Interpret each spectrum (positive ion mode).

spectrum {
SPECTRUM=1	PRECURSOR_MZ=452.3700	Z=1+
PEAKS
(81.0700 156) "C6H9+";(95.0855 148) "C7H11+";(107.0855 101) "C8H11+";(109.1012 142) "C8H13+";(121.1012 113);(133.1011 78);(135.1167 134) "C10H15+";(147.1167 109) "C11H15+"
(149.1326 104) "C11H17+";(161.1325 105) "C12H17+";(175.1479 88) "C13H19+";(189.1636 76) "C14H21+";(215.1796 107) "C16H23+";(229.1950 79) "C17H25+";(243.2107 96) "C18H27+";(398.3133 286)
(399.3255 999) "C27H43O2+ (loss of 2 H2O + NH3)";(400.3290 323)
}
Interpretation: C27H50NO4+; most likely C27H46O4 as [M+NH4]+. No structure assigned. Class: Steroids and steroid derivatives. Confidence 0.92. Eluted at 322 s.
Possible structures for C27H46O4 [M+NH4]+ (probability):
  3beta,7beta-Dihydroxy-5beta-cholestan-26-oic acid, CC(CCCC(C)C1CCC2C3C(O)CC4CC(O)CCC4(C)C3CCC12C)C(=O)O: 29%
  3beta,12alpha-Dihydroxy-5beta-cholestan-26-oic acid, CC(CCCC(C)C1CCC2C3CCC4CC(O)CCC4(C)C3CC(O)C12C)C(=O)O: 10%
  none of these: 61%

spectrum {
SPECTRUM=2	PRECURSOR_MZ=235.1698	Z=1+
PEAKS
(57.0704 168) "C4H9+";(81.0699 29) "C6H9+";(93.0696 25) "C7H9+";(95.0855 57) "C7H11+";(107.0855 38) "C8H11+";(109.1013 38) "C8H13+";(119.0856 25) "C9H11+";(121.1013 34)
(123.1168 27) "C9H15+";(133.0648 137) "C9H9O+";(161.1324 28) "C12H17+ (loss of C3H6O2)";(175.1482 24) "C13H19+ (loss of C2H4O2)";(177.0547 36);(179.1068 221) "C11H15O2+ (loss of C4H8)";(180.1100 32);(217.1591 26) "C15H21O+ (loss of H2O)"
(217.1947 55);(235.1693 999) "C15H23O2+ precursor"
}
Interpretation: C15H23O2+; most likely C15H22O2 as [M+H]+. No structure assigned. Confidence 0.93. Eluted at 314 s.
Possible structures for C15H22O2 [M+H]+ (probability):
  3,5-Di-tert-butylsalicylaldehyde, CC(C)(C)c1cc(C=O)c(O)c(C(C)(C)C)c1: 28%
  3,5-Ditert-butyl-4-hydroxybenzaldehyde, CC(C)(C)c1cc(C=O)cc(C(C)(C)C)c1O: 15%
  3,5-Di-tert-butylbenzoic acid, CC(C)(C)c1cc(C(=O)O)cc(C(C)(C)C)c1: 3%
  none of these: 54%

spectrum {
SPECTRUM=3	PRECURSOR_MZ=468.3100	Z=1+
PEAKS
(81.0701 649) "C6H9+";(93.0699 378) "C7H9+";(95.0856 756) "C7H11+";(104.1070 900) "C5H14NO+";(107.0856 496) "C8H11+";(109.1013 815) "C8H13+";(119.0856 414) "C9H11+";(121.1012 521)
(133.1013 422);(135.0804 473) "C9H11O+";(135.1168 378) "C10H15+";(145.1012 467) "C11H13+";(147.1168 477) "C11H15+";(159.1170 510) "C12H15+";(175.1119 420) "C12H15O+";(184.0734 999) "C5H15NO4P+"
(397.3098 804) "C20H46O5P+ (loss of C2HNO2)";(415.3228 561)
}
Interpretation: LPC 14:0, C22H46NO7P, [M+H]+; lysophosphatidylcholine by its class-specific fragments. Eluted at 294 s.

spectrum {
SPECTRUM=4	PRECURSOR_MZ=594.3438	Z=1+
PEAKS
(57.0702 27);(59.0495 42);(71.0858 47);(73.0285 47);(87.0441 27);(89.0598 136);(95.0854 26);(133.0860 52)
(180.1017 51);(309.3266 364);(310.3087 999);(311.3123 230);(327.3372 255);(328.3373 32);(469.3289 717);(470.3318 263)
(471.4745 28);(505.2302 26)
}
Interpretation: Unknown. Eluted at 353 s.

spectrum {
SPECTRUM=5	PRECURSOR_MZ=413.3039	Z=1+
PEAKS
(57.0704 279);(69.0702 281) "C5H9+";(71.0857 279);(81.0700 402) "C6H9+";(89.0598 406);(95.0855 420) "C7H11+";(107.0855 308) "C8H11+";(109.1011 482) "C8H13+"
(119.0855 999) "C9H11+";(121.1011 252);(123.1169 220) "C9H15+";(133.0860 225);(135.0804 320) "C9H11O+";(135.1165 255) "C10H15+";(147.1165 225) "C11H15+";(149.0961 349) "C10H13O+"
(395.2916 380) "C27H39O2+ (loss of H2O)";(413.3057 277) "C27H41O3+ precursor"
}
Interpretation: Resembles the [M+H]+ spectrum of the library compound (CC1(C(=O)O)CCC2(C)CCC3(C)C(=C2C1)CC(=O)C1C2(C)CCC(=O)C(C)(C)C2CCC13C, m/z 469.3312); the precursor differs by -C3H4O. Likely C27H40O3, observed as [M+H]+. The link is tentative. Eluted at 317 s.

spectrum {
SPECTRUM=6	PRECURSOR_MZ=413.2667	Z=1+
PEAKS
(81.0702 11) "C6H9+";(95.0855 13) "C7H11+";(107.0855 16) "C8H11+";(109.1013 10) "C8H13+";(121.1011 13);(133.1011 13);(135.1167 13) "C10H15+";(145.1011 13) "C11H13+"
(147.1169 18) "C11H15+";(159.1171 18) "C12H15+";(161.1325 11) "C12H17+";(213.1639 19) "C16H21+";(319.2423 10) "C24H31+ (loss of H7NaO4)";(337.2523 39);(355.2635 122) "C24H35O2+ (loss of H3NaO2)";(359.2848 11)
(373.2740 38);(413.2665 999) "C24H38NaO4+ precursor"
}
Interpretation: Composition C24H38NaO4+; not identified further. Class: Steroids and steroid derivatives. Another ion of the same compound would help confirm this. Confidence 0.97. Eluted at 298 s.

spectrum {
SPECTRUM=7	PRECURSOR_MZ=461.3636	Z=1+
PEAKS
(69.0702 55) "C5H9+";(81.0700 78) "C6H9+";(83.0857 31);(89.0597 42);(93.0699 29);(95.0855 91) "C7H11+";(107.0854 45) "C8H11+";(109.1012 67) "C8H13+"
(119.0855 42) "C9H11+";(121.1011 35);(123.1169 43) "C9H15+";(135.1166 34);(149.0961 999) "C10H13O+";(150.0995 125);(163.0754 36);(165.0910 216) "C10H13O2+"
(205.1224 29);(227.2002 46) "C14H27O2+"
}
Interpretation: Tentative composition C29H49O4+. Confidence 0.82. Eluted at 317 s.

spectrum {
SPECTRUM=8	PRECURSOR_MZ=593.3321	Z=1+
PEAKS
(89.0598 25);(123.1168 22);(141.1271 20);(169.1223 22);(171.1169 29);(180.1018 548) "C10H14NO2+";(181.1051 56);(273.1589 28)
(301.1538 999) "C17H21N2O3+";(302.1571 181);(305.1851 31);(355.2632 180) "C24H35O2+";(373.2735 20)
}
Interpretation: C33H45N4O6+; most likely C33H44N4O6 as [M+H]+. No structure assigned. Confidence 0.97. Eluted at 318 s.
Possible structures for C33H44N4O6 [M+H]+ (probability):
  Urobilinogen, CCC1=C(C)C(Cc2[nH]c(Cc3[nH]c(CC4NC(=O)C(C)=C4CC)c(C)c3CCC(=O)O)c(CCC(=O)O)c2C)NC1=O: 45%
  none of these: 55%

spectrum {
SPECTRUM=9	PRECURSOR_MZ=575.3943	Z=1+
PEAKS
(81.0699 83) "C6H9+";(95.0855 103) "C7H11+";(107.0854 161) "C8H11+";(121.1011 412);(133.1011 71);(145.1008 70) "C11H13+";(147.1168 98) "C11H15+";(149.0962 257) "C10H13O+"
(159.1169 108) "C12H15+";(161.1320 64) "C12H17+";(167.1067 999) "C10H15O2+";(168.1097 85);(173.1328 64) "C13H17+";(185.1169 192) "C10H17O3+";(337.2509 82) "C24H33O+";(355.2634 574) "C24H35O2+"
(356.2659 138);(373.2749 63) "C24H37O3+"
}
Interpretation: Composition C34H55O7+; not identified further. Another ion of the same compound would help confirm this. Confidence 0.92. Eluted at 316 s.

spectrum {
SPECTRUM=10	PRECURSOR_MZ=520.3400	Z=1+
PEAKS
(60.0813 46) "C3H10N+";(69.0702 36);(81.0701 66) "C6H9+";(86.0966 189) "C5H12N+";(93.0700 35);(95.0855 64) "C7H11+";(104.1070 894) "C5H14NO+";(105.1104 38)
(107.0856 51) "C8H11+";(109.1012 78) "C8H13+";(121.1012 59);(123.1169 39);(124.9998 62) "C2H6O4P+";(184.0734 999) "C5H15NO4P+";(185.0772 46);(339.2503 77)
(502.3265 36);(520.3381 113) "C26H51NO7P+ precursor"
}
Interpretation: LPC 18:2, C26H50NO7P, [M+H]+; lysophosphatidylcholine by its class-specific fragments. The chain is known only by its carbons and double bonds. Eluted at 304 s.

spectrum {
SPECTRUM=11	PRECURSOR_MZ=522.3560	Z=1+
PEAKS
(57.0704 193) "C4H9+";(69.0702 104) "C5H9+";(71.0859 219) "C5H11+";(81.0701 130) "C6H9+";(85.1014 171) "C6H13+";(86.0965 173) "C5H12N+";(89.0598 451);(95.0856 157) "C7H11+"
(104.1070 950) "C5H14NO+";(107.0855 115) "C8H11+";(109.1012 189) "C8H13+";(121.1012 103);(123.1168 97) "C9H15+";(133.0859 228);(149.0962 230) "C10H13O+";(177.1124 85)
(184.0733 999) "C5H15NO4P+";(522.3555 141) "C26H53NO7P+ precursor"
}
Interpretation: Level 3: LPC 18:1 | C26H52NO7P | [M+H]+. The chain is known only by its carbons and double bonds. Eluted at 314 s.

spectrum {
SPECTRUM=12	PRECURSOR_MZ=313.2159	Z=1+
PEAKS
(67.0545 66) "C5H7+";(69.0702 64) "C5H9+";(81.0700 105) "C6H9+";(91.0542 277) "C7H7+";(95.0854 122) "C7H11+";(109.1011 65) "C8H13+";(149.0232 109);(155.0854 63) "C12H11+"
(159.1168 108) "C12H15+";(173.1323 66) "C13H17+";(185.0959 140) "C13H13O+";(197.1329 62) "C15H17+";(211.1479 169) "C16H19+";(253.1947 999) "C19H25+ (loss of C2H4O2)";(254.1981 204);(279.2309 99)
(295.2053 73) "C21H27O+ (loss of H2O)";(313.2166 250) "C21H29O2+ precursor"
}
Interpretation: Composition C21H29O2+; not identified further. Confidence 1.00. Eluted at 320 s.

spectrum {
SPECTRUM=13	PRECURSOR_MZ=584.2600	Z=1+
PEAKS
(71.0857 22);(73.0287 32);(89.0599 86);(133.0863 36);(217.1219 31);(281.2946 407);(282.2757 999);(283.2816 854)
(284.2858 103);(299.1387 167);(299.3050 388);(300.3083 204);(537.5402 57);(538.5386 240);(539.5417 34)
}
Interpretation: Not annotated. Eluted at 356 s.

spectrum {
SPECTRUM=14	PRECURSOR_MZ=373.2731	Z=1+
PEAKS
(81.0700 205) "C6H9+";(95.0855 221) "C7H11+";(109.1012 173) "C8H13+";(121.1012 97);(123.1167 119) "C9H15+";(137.0596 696) "C8H9O2+";(149.0961 245) "C10H13O+";(159.1168 121) "C12H15+"
(161.0961 149) "C11H13O+";(163.0753 360) "C10H11O2+";(165.0909 139) "C10H13O2+";(175.1118 147) "C12H15O+";(177.0909 999) "C11H13O2+";(178.0945 113);(191.1066 408) "C12H15O2+";(355.2629 402) "C24H35O2+ (loss of H2O)"
(356.2668 133);(373.2730 333) "C24H37O3+ precursor"
}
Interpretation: Composition C24H37O3+; not identified further. Confidence 0.99. Eluted at 326 s.

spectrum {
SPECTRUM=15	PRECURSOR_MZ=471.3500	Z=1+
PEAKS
(69.0702 244) "C5H9+";(81.0700 402) "C6H9+";(93.0698 217) "C7H9+";(95.0855 476) "C7H11+";(107.0855 366) "C8H11+";(109.1011 505) "C8H13+";(119.0854 234) "C9H11+";(121.1012 341)
(123.1168 236) "C9H15+";(133.1010 250);(135.1166 229) "C10H15+";(147.1168 234) "C11H15+";(149.0962 291) "C10H13O+";(159.0837 272);(159.1167 217) "C12H15+";(165.0910 269) "C10H13O2+"
(427.2808 222);(471.3436 999) "C30H47O4+ precursor"
}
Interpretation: Composition C30H47O4+; not identified further. Confidence 1.00. Eluted at 310 s.
Possible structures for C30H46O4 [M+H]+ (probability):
  enoxolone, CC1(C(=O)O)CCC2(C)CCC3(C)C(=CC(=O)C4C5(C)CCC(O)C(C)(C)C5CCC43C)C2C1: 46%
  11-Keto-beta-boswellic acid, CC1CCC2(C)CCC3(C)C(=CC(=O)C4C5(C)CCC(O)C(C)(C(=O)O)C5CCC43C)C2C1C: 5%
  none of these: 49%

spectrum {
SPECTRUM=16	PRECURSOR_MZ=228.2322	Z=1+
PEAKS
(55.0547 96) "C4H7+";(56.0500 21) "C3H6N+";(57.0704 59) "C4H9+";(67.0545 25) "C5H7+";(69.0702 142) "C5H9+";(70.0654 128) "C4H8N+";(71.0858 41) "C5H11+";(81.0700 35) "C6H9+"
(83.0857 120) "C6H11+";(84.0809 164) "C5H10N+";(95.0856 46) "C7H11+";(97.1012 80) "C7H13+";(109.1012 25) "C8H13+";(116.9516 36);(119.9752 41);(163.9651 78)
(210.2215 33) "C14H28N+ (loss of H2O)";(228.2322 999) "C14H30NO+ precursor"
}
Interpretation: Composition C14H30NO+; not identified further. Confidence 1.00. Eluted at 340 s.

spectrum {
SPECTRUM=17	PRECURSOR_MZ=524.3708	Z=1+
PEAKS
(60.0812 57) "C3H10N+";(81.0700 26);(86.0965 190) "C5H12N+";(95.0855 28);(104.1069 937) "C5H14NO+";(105.1102 40);(107.0491 51) "C7H7O+";(120.0806 26)
(124.9996 57) "C2H6O4P+";(136.0789 38);(141.0731 70);(159.0840 28);(165.0910 29);(168.1018 38);(184.0732 999) "C5H15NO4P+";(185.0769 45)
(506.3600 49) "C26H53NO6P+ (loss of H2O)";(524.3710 124) "C26H55NO7P+ precursor"
}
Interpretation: lysophosphatidylcholine; LPC 18:0; C26H54NO7P; [M+H]+. Eluted at 325 s.

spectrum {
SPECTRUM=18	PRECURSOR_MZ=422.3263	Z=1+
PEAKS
(81.0700 209) "C6H9+";(95.0855 202) "C7H11+";(107.0855 177) "C8H11+";(109.1011 239) "C8H13+";(121.1011 185);(145.1011 466) "C11H13+";(147.1167 162) "C11H15+";(149.1324 180) "C11H17+"
(215.1794 199) "C16H23+";(309.2567 999) "C23H33+";(310.2600 256);(337.2520 289) "C24H33O+ (loss of CH11NO3)";(355.2632 691) "C24H35O2+ (loss of CH9NO2)";(356.2661 203);(369.2786 228) "C25H37O2+ (loss of 2 H2O + NH3)";(373.2736 624) "C24H37O3+ (loss of CH7NO)"
(374.2772 200);(405.2997 530) "C25H41O4+ (loss of NH3)"
}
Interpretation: Composition C25H44NO4+; not identified further. Class: Steroids and steroid derivatives. Confidence 1.00. Eluted at 315 s.

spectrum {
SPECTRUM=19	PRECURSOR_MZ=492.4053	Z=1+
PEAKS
(69.0702 479) "C5H9+";(81.0700 908) "C6H9+";(93.0699 406) "C7H9+";(95.0855 694) "C7H11+";(97.1011 296) "C7H13+";(107.0854 763) "C8H11+";(109.1011 999) "C8H13+";(119.0854 286) "C9H11+"
(121.1011 444);(123.1168 415) "C9H15+";(133.1010 345);(135.1167 561) "C10H15+";(147.1167 352) "C11H15+";(149.1325 299) "C11H17+";(153.1273 536) "C10H17O+";(173.1323 286) "C13H17+"
(289.2156 449) "C19H29O2+";(451.3181 358)
}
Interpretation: C30H54NO4+; most likely C30H50O4 as [M+NH4]+. No structure assigned. Class: Prenol lipids. Confidence 0.94. Eluted at 333 s.

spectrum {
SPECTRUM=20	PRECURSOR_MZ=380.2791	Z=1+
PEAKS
(89.0597 158);(95.0854 46) "C7H11+";(109.1012 142) "C8H13+";(121.1012 49);(122.1090 57);(123.1168 129) "C9H15+";(133.0859 57);(133.1010 52)
(147.1167 64) "C11H15+";(149.0959 46) "C10H13O+";(243.2102 45) "C18H27+";(253.1952 52) "C19H25+";(255.2108 46) "C19H27+";(271.2050 56) "C19H27O+";(272.2127 143) "C19H28O+•";(301.2154 999) "C20H29O2+ (loss of C2H9NO2)"
(302.2188 227);(318.2188 62)
}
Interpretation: Composition C22H38NO4+; not identified further. Confidence 0.98. Eluted at 312 s.

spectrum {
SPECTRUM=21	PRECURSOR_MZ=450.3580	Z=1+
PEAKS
(57.0703 94) "C4H9+";(75.0265 94);(81.0700 134) "C6H9+";(89.0597 111);(95.0855 133) "C7H11+";(107.0854 110) "C8H11+";(109.1011 148) "C8H13+";(121.1011 91)
(135.1166 101) "C10H15+";(145.1011 84) "C11H13+";(147.1167 82) "C11H15+";(165.0909 178) "C10H13O2+";(271.2051 130);(379.2993 122) "C27H39O+ (loss of H9NO3)";(397.3100 999) "C27H41O2+ (loss of 2 H2O + NH3)";(398.3134 322)
(415.3207 209) "C27H43O3+ (loss of H2O + NH3)";(450.3595 82) "C27H48NO4+ precursor"
}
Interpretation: C27H48NO4+; most likely C27H44O4 as [M+NH4]+. No structure assigned. Class: Steroids and steroid derivatives. Confidence 0.96. Eluted at 324 s.

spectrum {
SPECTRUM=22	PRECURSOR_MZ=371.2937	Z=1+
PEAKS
(81.0700 672) "C6H9+";(93.0699 589) "C7H9+";(95.0855 960) "C7H11+";(107.0855 782) "C8H11+";(109.1011 842) "C8H13+";(119.0855 474) "C9H11+";(121.1011 857);(123.1167 422) "C9H15+"
(133.1011 521);(135.1167 999) "C10H15+";(147.1167 588) "C11H15+";(149.1325 546) "C11H17+";(159.1169 408) "C12H15+";(161.1324 404) "C12H17+";(175.1480 385) "C13H19+";(191.1792 926) "C14H23+"
(229.1949 391);(371.2945 847) "C25H39O2+ precursor"
}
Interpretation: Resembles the [M+H-H2O]+ spectrum of Ursolic acid (CC1CCC2(C(=O)O)CCC3(C)C(=CCC4C5(C)CCC(O)C(C)(C)C5CCC43C)C2C1C, m/z 439.3571); the precursor differs by -C5H8. Ion formula C25H39O2+. The scaffold is a hypothesis. Eluted at 330 s.

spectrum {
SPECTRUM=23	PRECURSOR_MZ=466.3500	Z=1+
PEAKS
(75.0266 679);(81.0701 616) "C6H9+";(93.0701 317) "C7H9+";(95.0856 644) "C7H11+";(107.0856 431) "C8H11+";(109.1012 666) "C8H13+";(119.0855 309) "C9H11+";(121.1012 381)
(123.1168 308) "C9H15+";(125.0598 327) "C7H9O2+";(135.1168 371) "C10H15+";(147.1169 338) "C11H15+";(149.0963 579) "C10H13O+";(151.0755 999) "C9H11O2+";(159.1167 320) "C12H15+";(191.1064 509) "C12H15O2+"
(413.3044 505) "C27H41O3+ (loss of 2 H2O + NH3)";(430.3114 465)
}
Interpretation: Composition C27H48NO5+; not identified further. Confidence 0.92. Eluted at 305 s.

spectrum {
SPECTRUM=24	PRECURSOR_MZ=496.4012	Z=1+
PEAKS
(81.0700 103) "C6H9+";(95.0855 134) "C7H11+";(104.1069 70);(109.1012 105) "C8H13+";(145.1011 146) "C11H13+";(147.1167 73) "C11H15+";(149.0959 115) "C10H13O+";(159.1168 117) "C12H15+"
(184.0731 103) "C9H12O4+•";(213.1640 97) "C16H21+";(227.1793 82) "C17H23+";(241.1948 76) "C18H25+";(255.2105 91) "C19H27+";(345.2400 80);(425.3411 999) "C29H45O2+ (loss of H9NO3)";(426.3442 346)
(443.3514 442) "C29H47O3+ (loss of 2 H2O + NH3)";(444.3552 128)
}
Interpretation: C29H54NO5+; most likely C29H50O5 as [M+NH4]+. No structure assigned. Class: Steroids and steroid derivatives. Confidence 0.96. Eluted at 316 s.

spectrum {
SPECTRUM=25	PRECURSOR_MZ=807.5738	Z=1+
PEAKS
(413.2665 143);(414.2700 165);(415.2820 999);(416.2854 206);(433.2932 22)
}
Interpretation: Composition C48H80NaO8+; not identified further. Class: Steroids and steroid derivatives. Confidence 1.00. Eluted at 298 s.

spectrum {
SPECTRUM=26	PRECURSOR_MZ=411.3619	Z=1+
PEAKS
(57.0704 73) "C4H9+";(67.0546 111) "C5H7+";(69.0702 56) "C5H9+";(81.0701 64) "C6H9+";(95.0855 111) "C7H11+";(109.1013 999) "C8H13+";(110.1047 58);(111.0805 77) "C7H11O+"
(123.1168 77) "C9H15+";(125.0960 61) "C8H13O+";(127.1120 58) "C8H15O+";(133.1012 115);(155.1430 59) "C10H19O+";(185.1325 56) "C14H17+";(185.1539 47);(289.2521 75) "C20H33O+"
(393.3513 66) "C29H45+ (loss of H2O)";(411.3629 141) "C29H47O+ precursor"
}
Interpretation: Tentative composition C29H47O+. Confidence 0.89. Eluted at 361 s.

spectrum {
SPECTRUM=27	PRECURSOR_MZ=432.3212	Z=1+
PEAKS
(69.0702 205) "C5H9+";(81.0700 222) "C6H9+";(83.0856 171) "C6H11+";(95.0856 250) "C7H11+";(109.1012 194) "C8H13+";(119.0855 999) "C9H11+";(135.0803 383) "C9H11O+";(137.0597 378) "C8H9O2+"
(138.0678 188) "C8H10O2+•";(149.0962 174) "C10H13O+";(151.0753 305) "C9H11O2+";(165.0910 557) "C10H13O2+";(177.0909 721) "C11H13O2+";(191.1065 216) "C12H15O2+";(386.3183 228) "C24H40N3O+ (loss of CH2O2)";(397.3467 379)
(414.3112 396) "C25H40N3O2+ (loss of H2O)";(432.3222 570) "C25H42N3O3+ precursor"
}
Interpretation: Level 4: C25H41N3O3 | [M+H]+. Eluted at 340 s.

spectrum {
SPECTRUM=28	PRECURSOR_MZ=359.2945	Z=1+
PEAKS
(81.0700 771) "C6H9+";(93.0699 244) "C7H9+";(95.0855 942) "C7H11+";(107.0854 388) "C8H11+";(109.1011 615) "C8H13+";(121.1011 575);(123.1167 265) "C9H15+";(135.1166 929) "C10H15+"
(149.1324 791) "C11H17+";(163.0753 285) "C10H11O2+";(163.1480 480) "C12H19+";(165.0910 215) "C10H13O2+";(177.1636 302) "C13H21+";(189.1637 194) "C14H21+";(195.1377 409) "C12H19O2+";(249.1848 212) "C16H25O2+"
(341.2839 194) "C24H37O+ (loss of H2O)";(359.2942 999) "C24H39O2+ precursor"
}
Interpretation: Composition C24H39O2+; not identified further. Class: Steroids and steroid derivatives. Confidence 1.00. Eluted at 318 s.

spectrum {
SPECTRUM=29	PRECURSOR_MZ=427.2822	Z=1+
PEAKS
(69.0702 38) "C5H9+";(81.0700 78) "C6H9+";(95.0855 83) "C7H11+";(107.0855 42) "C8H11+";(109.1012 70) "C8H13+";(121.1010 49);(123.1168 43) "C9H15+";(133.1011 32)
(135.1167 55) "C10H15+";(147.1167 34) "C11H15+";(149.0961 255) "C10H13O+";(149.1323 33) "C11H17+";(151.0752 41) "C9H11O2+";(161.1325 40) "C12H17+";(165.0914 35) "C10H13O2+";(189.1272 61) "C13H17O+"
(215.1797 33) "C16H23+";(427.2815 999) "C25H40NaO4+ precursor"
}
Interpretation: C25H40NaO4+; most likely C25H40O4 as [M+Na]+. No structure assigned. Confidence 0.78. Eluted at 315 s.

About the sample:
Species: Rattus norvegicus
Instrument: Q Exactive
Preparation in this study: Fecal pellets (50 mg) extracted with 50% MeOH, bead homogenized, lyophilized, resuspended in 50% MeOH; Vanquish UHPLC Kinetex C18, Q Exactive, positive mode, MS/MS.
Sample: material: feces
Title: ONR RatStudy
Tags: Sleep Deprivation
Repository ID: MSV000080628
